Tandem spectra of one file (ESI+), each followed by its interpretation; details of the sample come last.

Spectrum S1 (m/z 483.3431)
448.3067; 159
430.2950; 386 C26H40NO4+ (loss of 2 H2O + NH3)
413.2864; 298
412.2847; 999 C26H38NO3+ (loss of H9NO3)
338.2558; 204
337.2527; 618 C24H33O+ (loss of C2H14N2O5)
319.2421; 429 C24H31+ (loss of C2H16N2O6)
227.1434; 265 C16H19O+
213.1642; 234 C16H21+
209.1328; 415 C16H17+
199.1487; 177 C15H19+
159.1172; 159 C12H15+
158.0812; 239 C7H12NO3+
76.0395; 442 C2H6NO2+
Call: Formula C26H43NO6, ion [M+NH4]+. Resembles glycocholic acid (C1CC(C(C)CCC(=O)NCC(=O)O)C2(C)C(O)CC3C(C(O)CC4CC(O)CCC43C)C12) but not peak for peak; possibly an isomer. Retention time: 3.9 min.

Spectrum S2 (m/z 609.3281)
301.1545; 153 C17H21N2O3+
294.1896; 55
293.1861; 284 C16H25N2O3+
292.1738; 59
291.1704; 205 C16H23N2O3+
275.1755; 93 C16H23N2O2+
273.1596; 72 C16H21N2O2+
169.1055; 51
168.1020; 611 C9H14NO2+
167.0897; 124
166.0864; 999 C9H12NO2+
150.0915; 199 C9H12NO+
148.0759; 277 C9H10NO+
108.0808; 110 C7H10N+
Call: The ion is C33H45N4O7+. Retention time: 3.9 min.

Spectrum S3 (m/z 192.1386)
192.1387; 854 precursor
128.0195; 106
120.0527; 98
119.0494; 999 C8H7O+ (loss of C4H11N)
100.0758; 66 C5H10NO+ (loss of C7H8)
Call: The ion is C12H18NO+. Retention time: 4.0 min.

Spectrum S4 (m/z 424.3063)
389.2688; 130 C24H37O4+ (loss of H2O + NH3)
371.2588; 217 C24H35O3+ (loss of 2 H2O + NH3)
354.2505; 73
353.2472; 322 C24H33O2+ (loss of H9NO3)
335.2366; 127 C24H31O+ (loss of H11NO4)
317.2271; 62
301.1546; 124
271.1696; 67
159.1169; 65 C12H15+
159.1018; 61 C8H15O3+
101.0598; 999 C5H9O2+
95.0857; 49 C7H11+
91.8876; 62
59.0496; 76 C3H7O+
Call: The ion is C24H42NO5+. Likely class: Steroids and steroid derivatives. Retention time: 4.0 min.
Chance of each structure for C24H38O5 [M+NH4]+: 7-Ketodeoxycholic acid, CC(CCC(=O)O)C1CCC2C3C(=O)CC4CC(O)CCC4(C)C3CC(O)C12C, p=26%; 6alpha,7alpha-Dihydroxy-3-oxo-5beta-cholan-24-oic Acid, CC(CCC(=O)O)C1CCC2C3C(O)C(O)C4CC(=O)CCC4(C)C3CCC12C, p=6%; 6beta,12alpha-Dihydroxy-3-oxo-5beta-cholan-24-oic Acid, CC(CCC(=O)O)C1CCC2C3CC(O)C4CC(=O)CCC4(C)C3CC(O)C12C, p=6%; CC(CCC(=O)O)C1CCC2C3C(=O)C(O)C4CC(O)CCC4(C)C3CCC12C, p=5%; 2beta,3beta-Dihydroxy-6-oxo-5alpha-cholan-24-oic Acid, CC(CCC(=O)O)C1CCC2C3CC(=O)C4CC(O)C(O)CC4(C)C3CCC12C, p=4%; none of these, p=53%

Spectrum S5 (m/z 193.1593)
193.1594; 903 precursor
175.1485; 911 C13H19+ (loss of H2O)
170.9732; 312
135.1172; 999 C10H15+ (loss of C3H6O)
135.0445; 765
133.1015; 396 C10H13+ (loss of C3H8O)
119.0858; 519 C9H11+ (loss of C4H10O)
119.0495; 438
109.1014; 340 C8H13+ (loss of C5H8O)
95.0855; 508 C7H11+ (loss of C6H10O)
93.0699; 343 C7H9+ (loss of C6H12O)
89.0598; 444
81.0701; 314 C6H9+ (loss of C7H12O)
67.0546; 307 C5H7+ (loss of C8H14O)
Call: The ion is C13H21O+. Likely class: Prenol lipids. Possibly formed in the source. Retention time: 4.1 min.

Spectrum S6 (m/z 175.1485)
175.1485; 999 precursor
166.0293; 117
147.1173; 274 C11H15+ (loss of C2H4)
133.1016; 414 C10H13+ (loss of C3H6)
125.0029; 175
119.0858; 380 C9H11+ (loss of C4H8)
107.0856; 126 C8H11+ (loss of C5H8)
106.9920; 77
105.0701; 179 C8H9+ (loss of C5H10)
95.0856; 173 C7H11+ (loss of C6H8)
93.0700; 151 C7H9+ (loss of C6H10)
91.0544; 118 C7H7+ (loss of C6H12)
87.0443; 79
81.0701; 192 C6H9+ (loss of C7H10)
Call: The ion is C13H19+. Possibly formed in the source. Retention time: 4.1 min.

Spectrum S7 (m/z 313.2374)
296.2302; 325
295.2271; 881 C18H31O3+ (loss of H2O)
277.2166; 614 C18H29O2+ (loss of 2 H2O)
121.1015; 478 C9H13+ (loss of C9H20O4)
113.0963; 867 C7H13O+
109.1014; 247 C8H13+
107.0858; 301 C8H11+
97.1014; 237 C7H13+
95.0855; 438 C7H11+
93.0700; 253 C7H9+
85.1013; 999 C6H13+
81.0701; 449 C6H9+
67.0546; 322 C5H7+
57.0704; 271 C4H9+
Call: The ion is C18H33O4+. Retention time: 4.1 min.
Chance of each structure for C18H32O4 [M+H]+: 10,12-dioxooctadecanoic acid, CCCCCCC(=O)CC(=O)CCCCCCCCC(=O)O, p=13%; none of these, p=87%

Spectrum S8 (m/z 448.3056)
448.3062; 145 precursor
430.2951; 141 C26H40NO4+ (loss of H2O)
356.2673; 172
355.2635; 327 C24H35O2+ (loss of C2H7NO3)
337.2529; 200 C24H33O+ (loss of C2H9NO4)
310.2611; 407
309.2578; 999 C23H33+ (loss of C3H9NO5)
215.1794; 159 C16H23+
201.1642; 140 C15H21+
199.1486; 251 C15H19+
161.1327; 151 C12H17+
149.1325; 295 C11H17+
145.1015; 748 C11H13+
107.0857; 135 C8H11+
Call: Likely formula C26H41NO5 ([M+H]+, ion C26H42NO5+). Likely class: Steroids and steroid derivatives. Retention time: 4.2 min.
Chance of each structure for C26H41NO5 [M+H]+: CC(CCC(=O)NCC(=O)O)C1CCC2C3CCC4CC(O)CCC4(C)C3CC(=O)C12C (in silico), p=12%; none of these, p=88%

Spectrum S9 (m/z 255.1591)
255.1591; 95 precursor
196.1419; 176
195.1385; 999 C12H19O2+ (loss of C2H4O2)
167.1431; 74 C11H19O+ (loss of C3H4O3)
151.1484; 121 C11H19+ (loss of C3H4O4)
149.1327; 126 C11H17+ (loss of C3H6O4)
139.0757; 146 C8H11O2+ (loss of C6H12O2)
137.0965; 58 C9H13O+ (loss of C5H10O3)
135.1172; 39
135.0806; 38
125.0964; 37
109.1014; 171 C8H13+ (loss of C6H10O4)
95.0856; 40
57.0703; 99 C4H9+ (loss of C10H14O4)
Call: The ion is C14H23O4+. Retention time: 4.2 min.

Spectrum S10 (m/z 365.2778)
365.2778; 999 precursor
308.2755; 142
307.2721; 674 C17H36N2NaO+ (loss of C2H2O2)
299.1227; 114
263.2177; 75
262.2143; 559 C15H29NNaO+ (loss of C4H9NO2)
241.2357; 99
240.2323; 298 C15H30NO+ (loss of C4H8NNaO2)
153.9505; 38
126.0528; 634 C4H9NNaO2+
116.0677; 38
95.0855; 50 C7H11+
90.9767; 140
57.0341; 37 C3H5O+
Call: [M+Na]+ of C19H38N2O3: Lauramidopropyl betaine, CCCCCCCCCCCC(=O)NCCC[N+](C)(C)CC(=O)[O-], or an isomer much like it. Likely class: Carboxylic acids and derivatives. Retention time: 4.2 min.
Chance of each structure for C19H38N2O3 [M+Na]+: Lauramidopropyl betaine, CCCCCCCCCCCC(=O)NCCC[N+](C)(C)CC(=O)[O-], p=91%; none of these, p=9%

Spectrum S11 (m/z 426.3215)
374.2774; 324
373.2739; 985 C24H37O3+ (loss of 2 H2O + NH3)
356.2668; 321
355.2634; 999 C24H35O2+ (loss of H9NO3)
337.2527; 83 C24H33O+ (loss of H11NO4)
247.1694; 74
231.1747; 53
213.1639; 71 C16H21+
161.1326; 87 C12H17+
159.1168; 77 C12H15+
147.1172; 68 C11H15+
145.1015; 66 C11H13+
133.1015; 62 C10H13+
107.0857; 59 C8H11+
Call: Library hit: cholic acid; C24H40O5; [M+NH4]+; CC(CCC(=O)O)C1CCC2C3C(O)CC4CC(O)CCC4(C)C3CC(O)C12C. Belongs to Lipids and lipid-like molecules / Steroids and steroid derivatives. Retention time: 4.2 min.

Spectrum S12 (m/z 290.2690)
290.2690; 999 precursor
250.1775; 40
243.2512; 23
242.2479; 283 C15H32NO+ (loss of CH4O2)
226.1802; 37
166.0864; 41
122.0814; 54 C4H12NO3+ (loss of C12H24)
118.0863; 23 C5H12NO2+ (loss of C11H24O)
88.0758; 50 C4H10NO+
74.0603; 59 C3H8NO+
71.0858; 23 C5H11+
58.0656; 20 C3H8N+
57.0703; 26 C4H9+
56.0500; 56 C3H6N+
Call: The ion is C16H36NO3+. Retention time: 4.2 min.

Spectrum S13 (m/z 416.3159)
416.3166; 148 precursor
341.2837; 130 C24H37O+ (loss of C2H5NO2)
323.2733; 235 C24H35+ (loss of C2H7NO3)
213.1641; 117 C16H21+
161.1325; 83 C12H17+
159.1168; 80 C12H15+
147.1172; 89 C11H15+
135.1171; 107 C10H15+
109.1014; 80 C8H13+
107.0857; 123 C8H11+
95.0855; 105 C7H11+
85.0649; 200 C5H9O+
81.0700; 155 C6H9+
76.0395; 999 C2H6NO2+
Call: The ion is C26H42NO3+. Likely class: Steroids and steroid derivatives. Retention time: 4.3 min.

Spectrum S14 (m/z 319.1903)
319.1903; 63 precursor
302.1832; 56
301.1799; 221 C19H25O3+ (loss of H2O)
284.1727; 46
283.1693; 195 C19H23O2+ (loss of 2 H2O)
203.1071; 252 C13H15O2+ (loss of C6H12O2)
189.0914; 82 C12H13O2+ (loss of C7H14O2)
177.0913; 104 C11H13O2+ (loss of C8H14O2)
166.0945; 119
165.0911; 999 C10H13O2+ (loss of C9H14O2)
149.0963; 120 C10H13O+ (loss of C9H14O3)
125.0964; 80 C8H13O+ (loss of C11H14O3)
97.1012; 56 C7H13+
93.0699; 51 C7H9+
Call: The ion is C19H27O4+. Retention time: 4.3 min.

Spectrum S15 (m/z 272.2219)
255.2153; 186
254.2478; 329
254.2115; 999 C15H28NO2+ (loss of H2O)
236.2008; 117 C15H26NO+ (loss of 2 H2O)
208.2064; 234 C14H26N+ (loss of CH2O2 + H2O)
195.1388; 123 C12H19O2+ (loss of C3H11NO)
191.1799; 96 C14H23+ (loss of CH7NO3)
135.1172; 118 C10H15+ (loss of C5H15NO3)
121.1014; 107 C9H13+ (loss of C6H17NO3)
109.1013; 174 C8H13+ (loss of C7H17NO3)
95.0856; 273 C7H11+ (loss of C8H19NO3)
83.0856; 96 C6H11+ (loss of C9H19NO3)
81.0701; 136 C6H9+ (loss of C9H21NO3)
67.0546; 93 C5H7+
Call: Likely formula C15H29NO3 ([M+H]+, ion C15H30NO3+). Retention time: 4.3 min.
Chance of each structure for C15H29NO3 [M+H]+: 15-amino-15-oxopentadecanoic acid, NC(=O)CCCCCCCCCCCCCC(=O)O (in silico), p=16%; none of these, p=84%

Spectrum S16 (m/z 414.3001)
414.3003; 484 precursor
339.2682; 312 C24H35O+ (loss of C2H5NO2)
321.2581; 237 C24H33+ (loss of C2H7NO3)
215.1796; 317 C16H23+ (loss of C10H17NO3)
201.1643; 377 C15H21+
175.1484; 258 C13H19+
161.1325; 203 C12H17+
158.0812; 261 C7H12NO3+
147.1172; 190 C11H15+
135.1171; 230 C10H15+
133.1014; 185 C10H13+
95.0855; 181 C7H11+
81.0701; 193 C6H9+
76.0395; 999 C2H6NO2+
Call: The ion is C26H40NO3+. Likely class: Steroids and steroid derivatives. Possibly formed in the source. Retention time: 4.4 min.

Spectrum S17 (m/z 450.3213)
415.3037; 348
414.3003; 999 C26H40NO3+ (loss of 2 H2O)
339.2684; 332 C24H35O+ (loss of C2H9NO4)
321.2578; 291 C24H33+ (loss of C2H11NO5)
215.1794; 255 C16H23+
201.1642; 337 C15H21+
175.1484; 241 C13H19+
161.1325; 205 C12H17+
158.0813; 322 C7H12NO3+ (*C(C)CCC(=O)NCC(=O)O)
149.1327; 212 C11H17+
147.1170; 176 C11H15+
135.1171; 167 C10H15+
121.1013; 176 C9H13+
76.0395; 639 C2H6NO2+
Call: C26H43NO5, seen as [M+H]+. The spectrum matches Glycoursodeoxycholic acid, CC(CCC(=O)NCC(=O)O)C1CCC2C3C(O)CC4CC(O)CCC4(C)C3CCC12C (MSI level 2). Retention time: 4.4 min.

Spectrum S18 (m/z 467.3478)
432.3112; 132 C26H42NO4+ (loss of H2O + NH3)
415.3033; 274
414.3003; 999 C26H40NO3+ (loss of 2 H2O + NH3)
339.2683; 200 C24H35O+ (loss of C2H12N2O4)
321.2580; 146 C24H33+ (loss of C2H14N2O5)
215.1794; 103 C16H23+
201.1640; 140 C15H21+
189.1642; 90 C14H21+
175.1483; 107 C13H19+
161.1324; 118 C12H17+
158.0811; 158 C7H12NO3+
149.1329; 89 C11H17+
121.1014; 87
76.0396; 274 C2H6NO2+
Call: C26H43NO5, [M+NH4]+: Glycoursodeoxycholic acid or an isomer (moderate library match). C(CC(=O)NCC(=O)O)C(C)C1CCC2C3C(O)CC4CC(O)CCC4(C)C3CCC12C. Retention time: 4.4 min.

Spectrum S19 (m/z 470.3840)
418.3400; 137
417.3365; 461 C27H45O3+ (loss of 2 H2O + NH3)
400.3293; 259
399.3259; 799 C27H43O2+ (loss of H9NO3)
382.3184; 282
381.3152; 999 C27H41O+ (loss of H11NO4)
363.3047; 154
255.2106; 159 C19H27+
253.1945; 167 C19H25+
159.1169; 178 C12H15+
145.1015; 295 C11H13+
109.1014; 205 C8H13+
107.0858; 117 C8H11+
81.0701; 142 C6H9+
Call: Likely formula C27H48O5 ([M+NH4]+, ion C27H52NO5+). Likely class: Steroids and steroid derivatives. Retention time: 4.4 min.
Chance of each structure for C27H48O5 [M+NH4]+: 5beta-Bufol, CC(CCCC(C)(O)CO)C1CCC2C3C(O)CC4CC(O)CCC4(C)C3CC(O)C12C, p=14%; 5b-Cholestane-3a,7a,12a,24,25-pentol, CC(CCC(O)C(C)(C)O)C1CCC2C3C(O)CC4CC(O)CCC4(C)C3CC(O)C12C, p=8%; 5b-Cholestane-3a,7a,12a,23R,25-pentol, CC(CC(O)CC(C)(C)O)C1CCC2C3C(O)CC4CC(O)CCC4(C)C3CC(O)C12C, p=5%; 5beta-cholestane-3alpha,7alpha,12alpha,24,26-pentol, CC(CO)C(O)CCC(C)C1CCC2C3C(O)CC4CC(O)CCC4(C)C3CC(O)C12C, p=4%; none of these, p=69%

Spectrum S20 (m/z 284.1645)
284.1646; 999 precursor
200.0787; 132
199.0759; 775 C13H11O2+ (loss of C5H11N)
172.0837; 90
171.0806; 705 C12H11O+ (loss of C6H11NO)
157.0647; 161 C11H9O+ (loss of C7H13NO)
153.0702; 198 C12H9+ (loss of C6H13NO2)
151.0994; 137 C9H13NO+•
138.0918; 61 C8H12NO+ (loss of C10H10O)
133.0651; 80 C9H9O+ (loss of C9H13NO)
112.0758; 766 C6H10NO+ (loss of C12H12O)
86.0965; 186 C5H12N+ (loss of C13H10O2)
84.0809; 100 C5H10N+
69.0702; 201 C5H9+
Call: Likely formula C18H21NO2 ([M+H]+, ion C18H22NO2+). Retention time: 4.4 min.
Chance of each structure for C18H21NO2 [M+H]+: O=C(C=CC=CC=Cc1ccc(O)cc1)N1CCCCC1 (in silico), p=14%; none of these, p=86%

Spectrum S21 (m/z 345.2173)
345.2178; 854 precursor
286.1996; 197
285.1959; 999 C18H25N2O+ (loss of C2H4O2)
284.2009; 347 C19H26NO+ (loss of CH3NO2)
219.0767; 152 C11H11N2O3+ (loss of C9H18)
216.0658; 41 C12H10NO3+ (loss of C8H19N)
207.0772; 39
206.0691; 112 C10H10N2O3+•
205.0611; 54 C10H9N2O3+ (loss of C10H20)
162.0553; 45 C9H8NO2+ (loss of C11H21NO)
161.0712; 72 C9H9N2O+ (loss of C11H20O2)
147.0555; 296 C8H7N2O+ (loss of C12H22O2)
146.0603; 282 C9H8NO+ (loss of C11H21NO2)
123.0554; 53 C6H7N2O+
Call: Likely formula C20H28N2O3 ([M+H]+, ion C20H29N2O3+). Retention time: 4.4 min.

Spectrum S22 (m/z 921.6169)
473.3070; 102
472.3034; 674 C26H43NNaO5+
450.3212; 79
432.3109; 157 C26H42NO4+
415.3033; 117
414.3002; 999 C26H40NO3+
339.2682; 207 C24H35O+
321.2575; 131 C24H33+
215.1798; 77 C16H23+
211.1484; 71 C16H19+
201.1641; 73 C15H21+
158.0814; 95 C7H12NO3+
91.8884; 125
76.0395; 223 C2H6NO2+
Call: The ion is C52H86N2NaO10+. This ion alone may not settle the call. Retention time: 4.4 min.

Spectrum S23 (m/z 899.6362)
450.3222; 71 C26H44NO5+
432.3112; 128 C26H42NO4+
415.3027; 224
414.3004; 999 C26H40NO3+
339.2681; 220 C24H35O+
321.2575; 171 C24H33+
229.1595; 69 C16H21O+
215.1792; 110 C16H23+
211.1486; 57 C16H19+
161.1324; 74 C12H17+
149.1327; 65 C11H17+
135.1172; 72 C10H15+
95.0855; 53 C7H11+
76.0395; 143 C2H6NO2+
Call: The ion is C52H87N2O10+. Retention time: 4.4 min.
Chance of each structure for C26H43NO5 [2M+H]+: glycodeoxycholic acid, CC(CCC(=O)NCC(=O)O)C1CCC2C3CCC4CC(O)CCC4(C)C3CC(O)C12C, p=30%; Glycoursodeoxycholic acid, CC(CCC(=O)NCC(=O)O)C1CCC2C3C(O)CC4CC(O)CCC4(C)C3CCC12C, p=29%; Glycohyodeoxycholic acid, CC(CCC(=O)NCC(=O)O)C1CCC2C3CC(O)C4CC(O)CCC4(C)C3CCC12C, p=4%; none of these, p=37%

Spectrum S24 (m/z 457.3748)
457.3749; 999 precursor
423.3394; 55
422.3385; 111 C24H44N3O3+ (loss of H2O + NH3)
380.3158; 164 C23H42NO3+ (loss of CH7N3O)
175.1476; 56 C13H19+
175.1191; 299 C6H15N4O2+
165.0914; 59 C10H13O2+
158.0925; 500 C6H12N3O2+
121.1013; 53 C9H13+
116.0708; 184 C5H10NO2+
115.0868; 169 C5H11N2O+
112.0871; 160 C5H10N3+
95.0857; 83 C7H11+
70.0654; 264 C4H8N+
Call: Likely formula C24H48N4O4 ([M+H]+, ion C24H49N4O4+). Likely class: Carboxylic acids and derivatives. Retention time: 4.4 min.
Chance of each structure for C24H48N4O4 [M+H]+: CCCCCCCCCCCCCCCC(O)CC(=O)NC(CCCNC(=N)N)C(=O)O (in silico), p=8%; CCCCCCC(O)CCCCCCCCCCC(=O)NC(CCCNC(=N)N)C(=O)O (in silico), p=7%; none of these, p=85%

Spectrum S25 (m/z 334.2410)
334.2408; 43 precursor
316.2316; 99 C17H34NO2S+ (loss of H2O)
271.2462; 173
270.2428; 999 C16H32NO2+ (loss of CH4OS)
253.2361; 52
252.2324; 268 C16H30NO+ (loss of CH6O2S)
152.0741; 136 C5H14NO2S+ (loss of C12H22O)
135.0478; 63 C5H11O2S+ (loss of C12H25NO)
95.0856; 50 C7H11+
91.8874; 41
88.0758; 56 C4H10NO+
71.0495; 56 C4H7O+
70.0655; 61 C4H8N+
60.0449; 290 C2H6NO+
Call: Likely formula C17H35NO3S ([M+H]+, ion C17H36NO3S+). Retention time: 4.5 min.
Chance of each structure for C17H35NO3S [M+H]+: CCCCCCCCCCCC(=O)NC(CO)CCS(C)=O (in silico), p=19%; none of these, p=81%

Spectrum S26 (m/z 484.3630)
432.3182; 153
431.3164; 364 C27H43O4+ (loss of 2 H2O + NH3)
414.3086; 272
413.3052; 999 C27H41O3+ (loss of H9NO3)
367.2980; 80
253.1954; 83 C19H25+
227.1797; 95 C17H23+
213.1639; 89 C16H21+
199.1479; 76 C15H19+
145.1015; 68 C11H13+
113.0965; 81 C7H13O+
101.0599; 170 C5H9O2+
93.0701; 62 C7H9+
89.0598; 82
Call: Likely formula C27H46O6 ([M+NH4]+, ion C27H50NO6+). Likely class: Steroids and steroid derivatives. Retention time: 4.5 min.
Chance of each structure for C27H46O6 [M+NH4]+: CC(CCC(O)C(C)C(=O)O)C1CCC2C3C(O)CC4CC(O)CCC4(C)C3CC(O)C12C, p=13%; CC(CCCC(C)(O)C(=O)O)C1CCC2C3C(O)CC4CC(O)CCC4(C)C3CC(O)C12C, p=11%; CC(CCC(O)C(C)C(=O)O)C1C(O)CC2C3C(O)CC4CC(O)CCC4(C)C3CCC21C, p=3%; none of these, p=73%

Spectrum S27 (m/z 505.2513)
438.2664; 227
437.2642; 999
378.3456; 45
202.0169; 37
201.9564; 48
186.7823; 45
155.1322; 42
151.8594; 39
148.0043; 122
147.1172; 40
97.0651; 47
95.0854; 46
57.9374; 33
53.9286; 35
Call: Not annotated. Retention time: 4.6 min.

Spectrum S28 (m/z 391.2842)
373.2736; 210 C24H37O3+ (loss of H2O)
356.2664; 143
355.2631; 497 C24H35O2+ (loss of 2 H2O)
337.2525; 218 C24H33O+ (loss of 3 H2O)
310.2609; 285
309.2576; 999 C23H33+ (loss of CH6O4)
215.1795; 138 C16H23+ (loss of C8H16O4)
213.1640; 103 C16H21+ (loss of C8H18O4)
201.1642; 111 C15H21+ (loss of C9H18O4)
199.1485; 127 C15H19+ (loss of C9H20O4)
149.1326; 217 C11H17+
149.0234; 241
147.1170; 107 C11H15+
145.1014; 565 C11H13+
Call: Neutral formula C24H38O4 ([M+H]+); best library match 12-Ketolithocholic acid, SMILES CC(CCC(=O)O)C1CCC2C3CCC4CC(O)CCC4(C)C3CC(=O)C12C. Belongs to Lipids and lipid-like molecules / Steroids and steroid derivatives. Retention time: 4.7 min.

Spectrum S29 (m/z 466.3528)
414.3092; 125
413.3051; 421 C27H41O3+ (loss of 2 H2O + NH3)
396.2982; 337
395.2946; 999 C27H39O2+ (loss of H9NO3)
377.2842; 318 C27H37O+ (loss of H11NO4)
313.2164; 314
295.2064; 172
287.2009; 281
251.1795; 211 C19H23+
225.1637; 151 C17H21+
169.1013; 188 C13H13+
145.1015; 266 C11H13+
143.0857; 145 C11H11+
95.0855; 103 C7H11+
Call: Likely formula C27H44O5 ([M+NH4]+, ion C27H48NO5+). Retention time: 4.7 min.
Chance of each structure for C27H44O5 [M+NH4]+: 3alpha,12alpha-Dihydroxy-7-oxo-5beta-cholestan-26-oic acid, CC(CCCC(C)C1CCC2C3C(=O)CC4CC(O)CCC4(C)C3CC(O)C12C)C(=O)O, p=15%; CC1(C)CCC(C(C)(O)C2CCC3(O)C4=CCC5CC(O)C(O)CC5(C)C4CCC23C)O1, p=4%; none of these, p=81%

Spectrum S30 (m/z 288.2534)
288.2531; 79 precursor
228.2039; 30
227.2004; 198 C14H27O2+ (loss of C2H7NO)
226.1800; 234
220.9347; 33
169.0863; 38
121.1013; 37
106.0864; 999 C4H12NO2+ (loss of C12H22O)
95.0856; 39 C7H11+ (loss of C9H23NO3)
91.8890; 52
90.9767; 162
88.0758; 486 C4H10NO+
81.0702; 32 C6H9+
70.0654; 67 C4H8N+
Call: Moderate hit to Lauryl diethanolamide, CCCCCCCCCCCC(=O)N(CCO)CCO; C16H33NO3 as [M+H]+. The formula is firmer than the structure. The spectrum does not place double bonds or branches. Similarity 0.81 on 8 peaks. Retention time: 4.8 min.

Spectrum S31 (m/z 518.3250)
518.3249; 67 precursor
185.0774; 58
184.0737; 999 C5H15NO4P+
142.9389; 51
125.0001; 63 C2H6O4P+
105.1105; 47
104.1071; 895 C5H14NO+
86.0965; 162 C5H12N+
60.0812; 39
Call: [M+H]+ of LPC 18:3, C26H48NO7P (rule-based lipid annotation). Retention time: 4.9 min.

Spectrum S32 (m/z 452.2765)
401.3414; 81
357.2788; 316
312.2612; 199
311.2581; 999 C19H35O3+ (loss of C2H8NO4P)
155.0106; 92 C3H8O5P+
140.0685; 96
135.1172; 127 C10H15+
109.1015; 98 C8H13+
107.0856; 84 C8H11+
95.0856; 154 C7H11+
83.0858; 101 C6H11+
81.0700; 171 C6H9+
62.0605; 196 C2H8NO+
61.0401; 269
Call: Lipid: LPE 16:1 (C21H42NO7P, [M+H]+). Retention time: 4.9 min.

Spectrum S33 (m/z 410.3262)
358.2823; 290
357.2789; 999 C24H37O2+ (loss of 2 H2O + NH3)
339.2683; 136 C24H35O+ (loss of H9NO3)
321.2579; 57 C24H33+ (loss of H11NO4)
215.1796; 85 C16H23+ (loss of C8H21NO4)
195.1386; 64 C12H19O2+
175.1484; 58 C13H19+
161.1325; 72 C12H17+
149.1327; 69 C11H17+
147.1172; 67 C11H15+
135.1171; 92 C10H15+
121.1014; 63 C9H13+
95.0855; 59 C7H11+
81.0700; 74 C6H9+
Call: Deoxycholic acid, C24H40O4, [M+NH4]+, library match (level 2). SMILES CC(CCC(=O)O)C1CCC2C3CCC4CC(O)CCC4(C)C3CC(O)C12C Alternative with the same formula: ChenoDeoxyCholic acid (CC(CCC(=O)O)C1CCC2C3C(O)CC4CC(O)CCC4(C)C3CCC12C). Retention time: 4.9 min.

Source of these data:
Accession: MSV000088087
